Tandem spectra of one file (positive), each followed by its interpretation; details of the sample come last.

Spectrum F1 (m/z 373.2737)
95.085 = 15.9 C7H11+
105.070 = 18.3 C8H9+
107.087 = 9.9
117.070 = 10.1 C9H9+
133.101 = 13.6 C10H13+
135.117 = 10.5 C10H15+
143.084 = 11.6
145.100 = 14.9
157.101 = 17.0 C12H13+
161.134 = 16.5
185.129 = 15.6
191.111 = 10.1
199.148 = 26.9 C15H19+
200.164 = 10.4
209.128 = 14.6
211.149 = 10.1 C16H19+
213.165 = 23.3 C16H21+
215.183 = 10.1
227.180 = 11.6 C17H23+
239.180 = 29.3 C18H23+
245.149 = 14.3
247.174 = 11.6
254.203 = 22.4 C19H26+•
259.169 = 17.5 C17H23O2+
287.191 = 12.9
293.205 = 11.1
355.261 = 100.0 C24H35O2+
356.273 = 14.3 C24H36O2+•
Annotation: Composition C24H37O3+; not identified further. Class: Steroids and steroid derivatives. Estimated probability 1.00. Elutes at 4.8 min.

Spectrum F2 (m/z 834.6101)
355.263 = 10.0 C24H35O2+
356.267 = 2.6
373.274 = 6.9 C24H37O3+
374.276 = 1.6
426.324 = 1.9
431.277 = 100.0 C26H39O5+
432.281 = 10.2
449.288 = 6.1 C26H41O6+
Annotation: Ion formula probably C48H84NO10+. Estimated probability 0.61. Elutes at 4.9 min.

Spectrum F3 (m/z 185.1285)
84.960 = 12.7
86.097 = 100.0 C5H12N+
90.943 = 6.1
96.082 = 6.4
97.969 = 19.7
112.113 = 44.7 C7H14N+
113.034 = 6.1 C4H5N2O2+
113.111 = 7.8
113.964 = 7.3
114.090 = 18.8 C6H12NO+
116.948 = 10.4
116.966 = 6.1
117.055 = 7.1
118.945 = 18.6
119.974 = 7.8
128.056 = 14.6
132.080 = 12.2
132.978 = 6.3
139.084 = 8.0
140.001 = 6.1
140.109 = 15.1
146.072 = 8.0
154.086 = 8.3 C8H12NO2+
157.072 = 8.7
157.141 = 10.1
165.139 = 7.5
166.018 = 6.3
168.086 = 6.8
Annotation: Composition C9H17N2O2+; not identified further. Class: Carboxylic acids and derivatives. Estimated probability 0.93. Elutes at 2.4 min.

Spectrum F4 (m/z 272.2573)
86.059 = 26.3
88.075 = 15.8 C4H10NO+
99.986 = 4.3
100.075 = 10.0 C5H10NO+
102.099 = 6.0
106.086 = 17.7 C4H12NO2+
114.919 = 10.5
122.924 = 6.0
158.933 = 5.8
160.920 = 8.9
162.960 = 5.8
170.960 = 6.6
188.924 = 6.3
194.928 = 5.5
195.075 = 7.8
201.860 = 7.5
210.221 = 4.0 C14H28N+
222.940 = 3.5
230.244 = 4.6
235.000 = 8.9
239.001 = 5.5
253.287 = 8.9
254.248 = 100.0 C16H32NO+
255.259 = 23.5
256.263 = 29.4
263.900 = 5.1
270.312 = 5.2
272.255 = 17.7 C16H34NO2+ precursor
Annotation: Composition C16H34NO2+; not identified further. Estimated probability 0.90. Elutes at 4.5 min.

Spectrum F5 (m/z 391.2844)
93.069 = 6.3
95.087 = 6.6
105.071 = 12.1
107.086 = 7.5 C8H11+
109.102 = 6.6 C8H13+
119.086 = 12.2 C9H11+
121.102 = 6.9 C9H13+
133.101 = 12.5 C10H13+
135.118 = 6.0 C10H15+
145.101 = 15.0 C11H13+
147.118 = 14.4
159.117 = 16.3 C12H15+
161.133 = 18.2 C12H17+
171.118 = 9.6 C13H15+
193.123 = 8.7 C12H17O2+
199.148 = 7.8 C15H19+
207.137 = 10.1 C13H19O2+
213.164 = 32.1 C16H21+
214.167 = 9.0
215.179 = 8.3 C16H23+
227.181 = 10.0
245.153 = 7.3 C16H21O2+
247.169 = 8.5 C16H23O2+
259.169 = 6.1 C17H23O2+
261.184 = 9.7 C17H25O2+
337.253 = 8.7 C24H33O+
355.263 = 100.0 C24H35O2+
356.267 = 27.5
Annotation: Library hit: cholic acid; C24H40O5; [M+H-H2O]+; CC(CCC(=O)O)C1CCC2C3C(O)CC4CC(O)CCC4(C)C3CC(O)C12C. The isomer CC(CCC(=O)O)C1CCC2(O)C3C(O)CC4CC(O)CCC4(C)C3CCC12C fits about as well. Elutes at 4.8 min.

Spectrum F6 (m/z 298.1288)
84.082 = 46.4 C5H10N+
86.099 = 16.8
87.032 = 25.4
91.054 = 44.1 C7H7+
103.054 = 31.8 C8H7+
105.071 = 27.1
120.080 = 85.5 C8H10N+
130.066 = 49.4
131.058 = 36.9
132.081 = 61.8 C9H10N+
136.060 = 40.4 C4H10NO4+
144.079 = 16.1
156.083 = 22.1
158.096 = 16.8 C11H12N+
160.075 = 24.3 C10H10NO+
162.091 = 31.1 C10H12NO+
176.106 = 28.1
178.091 = 15.0
186.087 = 32.2
204.103 = 25.6 C12H14NO2+
216.103 = 15.5 C13H14NO2+
232.098 = 30.2
234.112 = 100.0 C13H16NO3+
250.108 = 77.3 C13H16NO4+
251.104 = 20.3
252.113 = 21.0
262.109 = 41.7 C14H16NO4+
280.116 = 41.7
Annotation: C14H20NO6+; most likely C14H19NO6 as [M+H]+. No structure assigned. Estimated probability 0.91. Elutes at 1.3 min.
Possible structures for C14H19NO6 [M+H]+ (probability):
O=C(O)C(Cc1ccccc1)NCC(=O)C(O)C(O)CO (0.22)
O=C(O)C(Cc1ccccc1)NCC1(O)OCC(O)C1O (0.10)
O=CC(NC(Cc1ccccc1)C(=O)O)C(O)C(O)CO (in silico) (0.03)
something else (0.65)

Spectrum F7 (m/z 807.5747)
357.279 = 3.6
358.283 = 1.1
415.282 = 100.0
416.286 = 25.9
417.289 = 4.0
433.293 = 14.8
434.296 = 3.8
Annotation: Composition C48H80NaO8+; not identified further. Class: Steroids and steroid derivatives. Estimated probability 0.97. Elutes at 5.9 min.

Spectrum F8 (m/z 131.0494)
77.039 = 42.1 C6H5+
84.958 = 3.2
88.979 = 2.8
88.990 = 3.0
91.057 = 3.5
95.050 = 7.4
96.056 = 4.3
99.002 = 2.8
102.046 = 14.4 C8H6+•
102.082 = 1.7
103.055 = 100.0 C8H7+
104.051 = 5.1
105.044 = 13.8
106.040 = 2.4
Annotation: Composition C9H7O+; not identified further. Estimated probability 1.00. Elutes at 1.1 min.

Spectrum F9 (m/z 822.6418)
86.096 = 25.7 C5H12N+
158.968 = 8.1
184.074 = 100.0 C5H15NO4P+
185.081 = 10.1 C9H13O4+
200.952 = 18.8
226.874 = 11.1
226.948 = 17.0
227.959 = 7.5
291.034 = 9.7
302.898 = 8.5
336.922 = 8.1
411.197 = 7.1
413.150 = 11.3
484.203 = 7.9
486.738 = 9.7
488.889 = 7.3
490.887 = 8.3
501.261 = 6.9
541.167 = 7.3
582.911 = 8.5
617.602 = 8.1
640.613 = 7.1
642.590 = 10.1
733.542 = 6.9
766.571 = 14.7 C44H81NO7P+
819.613 = 8.1
819.697 = 6.7
822.636 = 72.5 C48H89NO7P+ precursor
Annotation: Level 3: PC O-40:5 | C48H88NO7P | [M+H]+. Sum composition; the individual chains are not resolved. Elutes at 6.6 min.

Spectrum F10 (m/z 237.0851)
79.056 = 7.5
81.072 = 8.9
84.082 = 18.2 C5H10N+
86.097 = 16.0 C5H12N+
95.059 = 7.8 C3H8N2Na+
101.908 = 10.4
103.052 = 10.9
105.068 = 10.2
110.070 = 10.4
119.981 = 8.9
120.081 = 100.0 C8H10N+
122.065 = 9.8
130.096 = 10.2
132.081 = 7.5
132.909 = 10.4
136.998 = 8.0
154.146 = 9.1
160.035 = 14.0
168.926 = 11.5
175.120 = 8.9
183.915 = 7.8
184.082 = 10.2
190.067 = 10.9
192.081 = 8.2
192.113 = 8.0
194.892 = 10.4
210.075 = 11.5
231.067 = 9.5
Annotation: Composition C9H14N2NaO4+; not identified further. Another ion of the same compound would help confirm this. Estimated probability 0.92. Elutes at 1.4 min.

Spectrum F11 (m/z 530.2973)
86.095 = 5.9
98.059 = 4.4 C5H8NO+
120.080 = 12.0
127.086 = 20.2 C6H11N2O+
128.092 = 6.4
138.084 = 3.8
155.084 = 47.0
156.083 = 6.9
157.141 = 3.9
171.096 = 3.3
185.022 = 3.8
217.130 = 4.4 C8H17N4O3+
229.155 = 100.0 C11H21N2O3+
230.155 = 13.6
233.161 = 3.5
240.172 = 4.0
245.133 = 4.7 C19H17+
274.121 = 3.3
276.139 = 3.7
284.137 = 11.9
286.186 = 3.3
302.149 = 10.2 C16H20N3O3+
303.158 = 4.0
324.912 = 3.8
366.164 = 4.0
376.221 = 4.8
394.974 = 4.2
403.203 = 3.4
Annotation: C27H40N5O6+; most likely C27H39N5O6 as [M+H]+. No structure assigned. Estimated probability 0.93. Elutes at 2.8 min.
Possible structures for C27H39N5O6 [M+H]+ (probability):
CCC(C)C(NC(=O)C1CCCN1C(=O)C(Cc1ccccc1)NC(=O)C1CCCN1C(=O)CN)C(=O)O (0.45)
CC(C)CC(NC(=O)C1CCCN1C(=O)C(Cc1ccccc1)NC(=O)C1CCCN1C(=O)CN)C(=O)O (0.14)
something else (0.41)

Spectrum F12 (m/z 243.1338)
79.052 = 7.6
84.045 = 99.6 C4H6NO+
85.082 = 4.9
86.097 = 100.0 C5H12N+
87.102 = 5.6
96.045 = 20.8 C5H6NO+
103.055 = 14.3
105.071 = 8.0
107.050 = 7.9 C7H7O+
109.038 = 5.3
110.072 = 6.4
120.082 = 5.2 C8H10N+
124.022 = 8.0
128.092 = 5.2
129.065 = 12.7 C5H9N2O2+
131.045 = 8.2 C4H7N2O3+
132.103 = 29.5 C6H14NO2+
139.086 = 4.8 C7H11N2O+
144.100 = 11.1
148.037 = 5.1
153.103 = 7.7 C8H13N2O+
158.017 = 5.4
168.046 = 5.1
195.092 = 5.5
195.151 = 9.3
197.131 = 9.9
198.134 = 5.3
201.060 = 4.7
Annotation: Composition C11H19N2O4+; not identified further. Estimated probability 1.00. Elutes at 2.5 min.

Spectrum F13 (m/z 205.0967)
84.080 = 2.0
90.049 = 1.5
91.054 = 3.8 C7H7+
103.053 = 2.4
115.055 = 5.4
116.058 = 1.5
117.060 = 4.5
118.065 = 79.2 C8H8N+ (piece *c1c[nH]c2ccccc12)
119.066 = 6.8
130.067 = 9.3
131.069 = 1.5
132.081 = 12.9 C9H10N+ (piece *Cc1c[nH]c2ccccc12)
142.066 = 16.8 C10H8N+
142.980 = 1.6
143.074 = 29.2 C10H9N+•
144.081 = 28.4 C10H10N+
145.086 = 1.8
146.061 = 100.0 C9H8NO+
147.064 = 12.1
148.068 = 1.6
148.974 = 1.6
155.061 = 5.4
158.083 = 2.2
159.090 = 13.5
160.077 = 1.8
170.061 = 10.3 C11H8NO+
171.067 = 3.9
188.069 = 10.4
Annotation: [M+H]+, C11H12N2O2, NC(Cc1c[nH]c2ccccc12)C(=O)O, Tryptophan [level 2]. (Indoles and derivatives). Elutes at 1.9 min.

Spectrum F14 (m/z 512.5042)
83.084 = 1.2
88.076 = 9.2 C4H10NO+
89.079 = 1.3
95.085 = 3.2
102.093 = 4.4
121.104 = 1.2
174.952 = 1.1
184.886 = 1.2
228.232 = 3.6
229.238 = 1.3
252.870 = 1.0
256.263 = 100.0 C16H34NO+
257.060 = 1.0
257.266 = 21.9
258.271 = 2.4
273.265 = 1.4
274.275 = 8.0 C16H36NO2+
275.276 = 2.8
283.198 = 1.3
283.263 = 96.6 C18H35O2+
284.268 = 19.0
311.294 = 3.1
374.998 = 1.1
512.504 = 61.1 C32H66NO3+ precursor
Annotation: Composition C32H66NO3+; not identified further. Estimated probability 0.99. Elutes at 6.7 min.

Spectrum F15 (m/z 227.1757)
81.071 = 8.4 C6H9+
84.960 = 14.0
86.062 = 14.7
86.096 = 100.0 C5H12N+
87.101 = 6.7
90.900 = 5.7
95.048 = 4.7 C6H7O+
98.094 = 8.3
109.065 = 5.7 C7H9O+
114.042 = 6.7
114.091 = 47.1 C6H12NO+
139.006 = 8.8
141.022 = 5.5
145.929 = 8.1
154.158 = 14.1
160.923 = 7.8
162.047 = 12.6
182.084 = 7.1
182.151 = 7.4
184.135 = 5.0
184.972 = 3.4
192.900 = 5.9
192.999 = 5.3
Annotation: Composition C12H23N2O2+; not identified further. Estimated probability 0.95. Elutes at 3.2 min.

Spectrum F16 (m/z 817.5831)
213.165 = 1.6
245.156 = 2.1
319.241 = 1.4
337.252 = 4.2 C24H33O+
338.256 = 1.2
355.263 = 100.0 C24H35O2+
356.267 = 26.2
357.270 = 3.5
373.274 = 48.0 C24H37O3+
374.277 = 13.4
375.280 = 1.5
391.283 = 1.1
Annotation: Composition C48H81O10+; not identified further. Estimated probability 1.00. Elutes at 4.8 min.
Possible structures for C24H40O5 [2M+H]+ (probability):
cholic acid, CC(CCC(=O)O)C1CCC2C3C(O)CC4CC(O)CCC4(C)C3CC(O)C12C (0.30)
something else (0.70)

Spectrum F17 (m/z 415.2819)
81.070 = 2.8 C6H9+
107.087 = 1.6
109.101 = 2.8 C8H13+
119.084 = 2.2
121.102 = 1.7
133.100 = 2.7 C10H13+
135.116 = 1.7
147.116 = 2.0 C11H15+
149.133 = 1.6 C11H17+
167.105 = 1.3
173.128 = 1.1
177.129 = 1.7
195.138 = 2.6 C12H19O2+
201.164 = 1.6 C15H21+
203.184 = 1.1
235.163 = 1.2
243.211 = 1.1 C18H27+
247.170 = 1.6 C16H23O2+
249.187 = 1.1
261.189 = 1.8
275.201 = 2.4 C18H27O2+
339.267 = 1.3
357.279 = 13.2 C24H37O2+
358.282 = 1.7
395.224 = 2.2
397.264 = 1.2
413.232 = 2.7
415.282 = 100.0 C24H40NaO4+ precursor
Annotation: Composition C24H40NaO4+; not identified further. Class: Steroids and steroid derivatives. Estimated probability 1.00. Elutes at 5.8 min.

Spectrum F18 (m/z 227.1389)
78.034 = 6.8
84.044 = 15.6
84.080 = 8.1
86.060 = 79.0 C4H8NO+
86.097 = 61.4 C5H12N+
87.098 = 7.0
108.043 = 6.8
114.055 = 32.6 C5H8NO2+
114.091 = 36.3 C6H12NO+
124.111 = 17.6
125.072 = 15.1
126.055 = 6.5
126.127 = 4.6
135.094 = 6.7
136.113 = 16.5 C9H14N+
153.139 = 58.6 C9H17N2+
161.109 = 6.6
167.070 = 4.6
170.069 = 17.2 C7H10N2O3+•
181.099 = 8.0
181.132 = 23.1
182.120 = 5.1
192.098 = 5.3
199.146 = 14.0
200.149 = 4.7
210.113 = 5.7 C11H16NO3+
212.037 = 18.3
227.138 = 100.0 C11H19N2O3+ precursor
Annotation: Tentative: cyclo(L-Leu-L-4-Hyp) (C11H18N2O3, [M+H]+), N1C(=O)C2CC(O)CN2C(=O)C1CC(C)C, or a close isomer. Belongs to Carboxylic acids and derivatives. Elutes at 2.4 min.

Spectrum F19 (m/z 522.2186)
84.081 = 17.0 C5H10N+
86.060 = 64.5 C4H8NO+
86.098 = 10.8
87.060 = 4.9
116.075 = 5.0
120.081 = 28.9 C8H10N+
127.086 = 9.2 C6H11N2O+
129.102 = 18.3 C6H13N2O+
136.075 = 6.7 C8H10NO+
143.082 = 38.3 C6H11N2O2+
148.061 = 5.8
155.082 = 7.6 C7H11N2O2+
170.047 = 4.1
171.076 = 61.0 C7H11N2O3+
172.079 = 6.0
177.103 = 18.8 C10H13N2O+
187.066 = 4.4
187.113 = 4.8
189.087 = 8.4 C7H13N2O4+
205.083 = 24.8 C7H13N2O5+
229.116 = 4.1 C5H17N4O6+
245.113 = 11.0 C10H17N2O5+
268.131 = 4.5
272.123 = 7.0 C11H18N3O5+
301.124 = 4.4
318.130 = 100.0 C12H20N3O7+
319.133 = 15.8
342.166 = 17.5 C15H24N3O6+
Annotation: C23H32N5O9+; most likely C23H31N5O9 as [M+H]+. No structure assigned. Class: Carboxylic acids and derivatives. Estimated probability 0.98. Elutes at 2.3 min.
Possible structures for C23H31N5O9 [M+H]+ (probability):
NCC(=O)NC(Cc1ccccc1)C(=O)N1CC(O)CC1C(=O)NCC(=O)NC(CCC(=O)O)C(=O)O (in silico) (0.15)
something else (0.85)

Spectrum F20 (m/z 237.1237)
80.946 = 5.7
84.080 = 17.9
95.011 = 8.1
103.053 = 14.9 C8H7+
104.061 = 6.8
105.072 = 6.7
112.084 = 7.1
112.952 = 5.6
114.974 = 7.8
116.966 = 6.3
118.062 = 6.1
120.080 = 100.0 C8H10N+
121.088 = 6.7
124.013 = 6.4
132.053 = 5.9
136.029 = 7.7
147.116 = 5.7 C11H15+
155.074 = 7.7
155.978 = 6.8
157.133 = 6.8
163.009 = 5.7
166.085 = 14.9
174.079 = 7.0
174.134 = 6.7
185.936 = 8.4
189.102 = 6.3 C11H13N2O+
222.028 = 5.9
237.120 = 6.7 C12H17N2O3+ precursor
Annotation: Composition C12H17N2O3+; not identified further. Class: Carboxylic acids and derivatives. Estimated probability 0.91. Elutes at 1.9 min.
Possible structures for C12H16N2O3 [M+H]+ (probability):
beta-Ala-Phe, NCCC(=O)NC(Cc1ccccc1)C(=O)O (0.17)
Ala-phe, CC(N)C(=O)NC(Cc1ccccc1)C(=O)O (0.08)
2-(ethylcarbamoylamino)-3-phenylpropanoic acid, CCNC(=O)NC(Cc1ccccc1)C(=O)O (0.03)
something else (0.72)

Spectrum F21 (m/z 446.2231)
86.060 = 62.0 C4H8NO+
143.081 = 35.4 C6H11N2O2+
143.118 = 51.1 C7H15N2O+
144.086 = 9.3
145.059 = 15.0
163.071 = 13.1 C5H11N2O4+
169.135 = 10.9
171.078 = 81.8 C10H9N3+•
171.113 = 12.6 C8H15N2O2+
181.061 = 9.4 C8H9N2O3+
189.089 = 17.7 C10H11N3O+•
205.084 = 14.9 C10H11N3O2+•
211.104 = 8.1 C5H15N4O5+
254.170 = 11.6 C9H24N3O5+
258.109 = 22.1 C10H16N3O5+
266.112 = 8.4
276.119 = 100.0 C10H18N3O6+
276.200 = 10.1
277.121 = 9.8
295.878 = 9.8
298.140 = 7.8 C13H20N3O5+
300.110 = 8.1
304.105 = 9.9
366.098 = 8.1
381.149 = 7.9
383.935 = 8.1
399.858 = 11.7
434.147 = 7.9
Annotation: C18H32N5O8+; most likely C18H31N5O8 as [M+H]+. No structure assigned. Estimated probability 0.92. Elutes at 1.6 min.
Possible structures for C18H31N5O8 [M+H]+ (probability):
CC(C)CC(NC(=O)CN)C(=O)N1CC(O)CC1C(=O)NCC(=O)NC(CO)C(=O)O (in silico) (0.07)
CCC(C)C(NC(=O)CN)C(=O)N1CC(O)CC1C(=O)NCC(=O)NC(CO)C(=O)O (in silico) (0.04)
something else (0.89)

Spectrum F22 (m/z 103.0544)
76.026 = 2.3
77.039 = 100.0 C6H5+
78.042 = 16.2
95.048 = 7.6
96.035 = 2.5
96.055 = 4.2
101.040 = 3.4
103.054 = 37.3 C8H7+ precursor
Annotation: Composition C8H7+; not identified further. Estimated probability 0.99. Elutes at 1.1 min.

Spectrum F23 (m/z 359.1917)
86.060 = 65.2 C4H8NO+
86.097 = 23.0 C5H12N+
87.063 = 2.3
87.100 = 2.5
110.070 = 7.0 C5H8N3+
136.089 = 3.8
141.100 = 4.7
143.047 = 3.6
143.118 = 46.3 C7H15N2O+
144.121 = 3.4
148.060 = 2.5
151.099 = 3.0
169.130 = 5.6
175.117 = 2.3
181.109 = 3.1
183.147 = 3.7
184.143 = 2.9
185.097 = 2.9
189.087 = 100.0 C7H13N2O4+
190.092 = 10.8
193.054 = 3.0
234.882 = 2.4
238.967 = 2.4
267.174 = 2.6
269.155 = 2.7
271.113 = 3.2
301.027 = 3.0
303.036 = 2.5
Annotation: C15H27N4O6+; most likely C15H26N4O6 as [M+H]+. No structure assigned. Class: Carboxylic acids and derivatives. Estimated probability 0.95. Elutes at 1.4 min.
Possible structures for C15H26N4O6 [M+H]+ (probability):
CC(C)CC(NC(=O)CN)C(=O)N1CC(O)CC1C(=O)NCC(=O)O (in silico) (0.10)
CCC(C)C(NC(=O)CN)C(=O)N1CC(O)CC1C(=O)NCC(=O)O (in silico) (0.04)
something else (0.86)

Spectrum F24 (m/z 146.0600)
75.021 = 4.8
84.080 = 6.3
84.960 = 6.3
90.044 = 4.5
90.946 = 5.2
91.055 = 100.0 C7H7+
98.984 = 8.3
100.932 = 3.5
102.017 = 6.4
104.008 = 6.2
105.015 = 4.8
115.053 = 8.8
116.056 = 15.4
117.057 = 33.6 C8H7N+•
118.065 = 33.7 C8H8N+
122.021 = 4.6
143.070 = 3.6
144.080 = 36.4
146.061 = 11.6 C9H8NO+ precursor
Annotation: Composition C9H8NO+; not identified further. Class: Indoles and derivatives. Possibly formed in the source. Estimated probability 1.00. Elutes at 1.9 min.

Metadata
MS platform: maXis
Study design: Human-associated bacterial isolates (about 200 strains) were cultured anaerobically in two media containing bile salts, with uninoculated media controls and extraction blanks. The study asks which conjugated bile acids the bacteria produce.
Medium: fecal culture medium with bile salts
Strain: Propionibacterium acnes SK137
Extract: methanol
Time: 72 h anaerobic incubation
Run type: medium control
Method: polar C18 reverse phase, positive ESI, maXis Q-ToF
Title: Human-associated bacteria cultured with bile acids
